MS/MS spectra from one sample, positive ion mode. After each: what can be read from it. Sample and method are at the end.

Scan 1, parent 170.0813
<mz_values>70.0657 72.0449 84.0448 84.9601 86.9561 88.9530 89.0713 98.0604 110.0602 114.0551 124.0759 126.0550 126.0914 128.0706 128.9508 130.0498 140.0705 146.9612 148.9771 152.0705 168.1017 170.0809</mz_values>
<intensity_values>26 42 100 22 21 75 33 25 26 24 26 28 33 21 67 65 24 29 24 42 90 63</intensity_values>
<label>"C4H8N+" "C3H6NO+ (loss of C5H6O2)" "C4H6NO+ (loss of C4H6O2)" "" "" "" "" "C5H8NO+ (loss of C3H4O2)" "C6H8NO+ (loss of C2H4O2)" "C5H8NO2+ (loss of C3H4O)" "C7H10NO+ (loss of CH2O2)" "C6H8NO2+ (loss of C2H4O)" "C7H12NO+ (loss of CO2)" "C6H10NO2+ (loss of C2H2O)" "" "C5H8NO3+ (loss of C3H4)" "C7H10NO2+ (loss of CH2O)" "" "" "C8H10NO2+ (loss of H2O)" "" "C8H12NO3+ (precursor)"</label>
ID: Ion formula C8H12NO3+; adduct and structure open. Observed at 359 s.

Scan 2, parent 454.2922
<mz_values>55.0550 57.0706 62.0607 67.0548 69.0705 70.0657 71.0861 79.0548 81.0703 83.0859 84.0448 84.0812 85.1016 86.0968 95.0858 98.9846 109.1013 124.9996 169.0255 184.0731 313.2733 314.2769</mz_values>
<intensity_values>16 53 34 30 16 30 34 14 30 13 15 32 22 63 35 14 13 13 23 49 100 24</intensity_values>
<label>"C4H7+" "C4H9+" "C2H8NO+" "C5H7+" "C5H9+" "C4H8N+" "C5H11+" "C6H7+" "C6H9+" "C6H11+" "C4H6NO+" "C5H10N+" "C6H13+" "C5H12N+" "C7H11+" "H4O4P+" "C8H13+" "C2H6O4P+" "C4H10O5P+" "C5H15NO4P+" "C19H37O3+" ""</label>
ID: Ion formula C21H45NO7P+; adduct and structure open. Likely class: Glycerophospholipids. Observed at 345 s.

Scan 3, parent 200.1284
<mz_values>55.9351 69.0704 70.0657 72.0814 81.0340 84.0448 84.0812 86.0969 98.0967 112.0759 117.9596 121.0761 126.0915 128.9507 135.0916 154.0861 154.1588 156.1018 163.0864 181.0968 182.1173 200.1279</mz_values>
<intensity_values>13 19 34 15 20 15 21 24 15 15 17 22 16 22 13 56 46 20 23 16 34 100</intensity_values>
<label>"" "C5H9+" "C4H8N+" "C4H10N+" "C5H5O+" "C4H6NO+" "C5H10N+" "C5H12N+" "C6H12N+" "C6H10NO+ (loss of C4H8O2)" "" "" "C7H12NO+ (loss of C3H6O2)" "" "" "C8H12NO2+ (loss of C2H6O)" "" "C8H14NO2+ (loss of C2H4O)" "" "" "C10H16NO2+ (loss of H2O)" "C10H18NO3+ (precursor)"</label>
ID: Ion formula C10H18NO3+; adduct and structure open. Observed at 351 s.

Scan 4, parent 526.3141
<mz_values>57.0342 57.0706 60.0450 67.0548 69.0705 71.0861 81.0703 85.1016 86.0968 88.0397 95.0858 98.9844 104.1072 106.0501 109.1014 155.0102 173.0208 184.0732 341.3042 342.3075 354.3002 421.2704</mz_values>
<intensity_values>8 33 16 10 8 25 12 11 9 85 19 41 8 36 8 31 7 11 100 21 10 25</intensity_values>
<label>"C3H5O+" "C4H9+" "C2H6NO+" "C5H7+" "C5H9+" "C5H11+" "C6H9+" "C6H13+" "C5H12N+" "C3H6NO2+" "C7H11+" "H4O4P+" "C5H14NO+" "C3H8NO3+" "C8H13+" "C3H8O5P+" "C3H10O6P+" "C5H15NO4P+" "C21H41O3+" "" "C21H40NO3+" "C21H42O6P+"</label>
ID: Lipid LPS 18:0 (C24H48NO9P, [M+H]+); chains and positions are not fixed. Observed at 344 s.

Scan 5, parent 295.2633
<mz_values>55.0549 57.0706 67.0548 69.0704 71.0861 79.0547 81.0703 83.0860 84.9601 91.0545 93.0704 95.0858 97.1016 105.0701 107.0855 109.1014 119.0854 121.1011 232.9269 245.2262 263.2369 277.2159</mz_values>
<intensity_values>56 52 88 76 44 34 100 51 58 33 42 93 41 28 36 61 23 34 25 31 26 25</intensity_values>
<label>"C4H7+" "C4H9+" "C5H7+" "C5H9+" "C5H11+" "C6H7+" "C6H9+" "C6H11+" "" "C7H7+" "C7H9+" "C7H11+" "C7H13+" "C8H9+" "C8H11+" "C8H13+" "C9H11+" "C9H13+" "" "C18H29+ (loss of CH6O2)" "C18H31O+ (loss of CH4O)" ""</label>
ID: Ion formula C19H35O2+; adduct and structure open. Likely class: Fatty Acyls. Observed at 351 s.

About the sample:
Organism or sample type: Mus musculus
Acquired on: Q Exactive Plus
Study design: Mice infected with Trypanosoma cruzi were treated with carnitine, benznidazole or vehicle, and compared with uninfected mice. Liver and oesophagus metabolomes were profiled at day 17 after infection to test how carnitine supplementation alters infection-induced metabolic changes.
Time: 17 days after infection
Treatment: infected, vehicle (water)
Material: liver
Strain: C3H/HeJ
Health: acute Chagas disease
Method: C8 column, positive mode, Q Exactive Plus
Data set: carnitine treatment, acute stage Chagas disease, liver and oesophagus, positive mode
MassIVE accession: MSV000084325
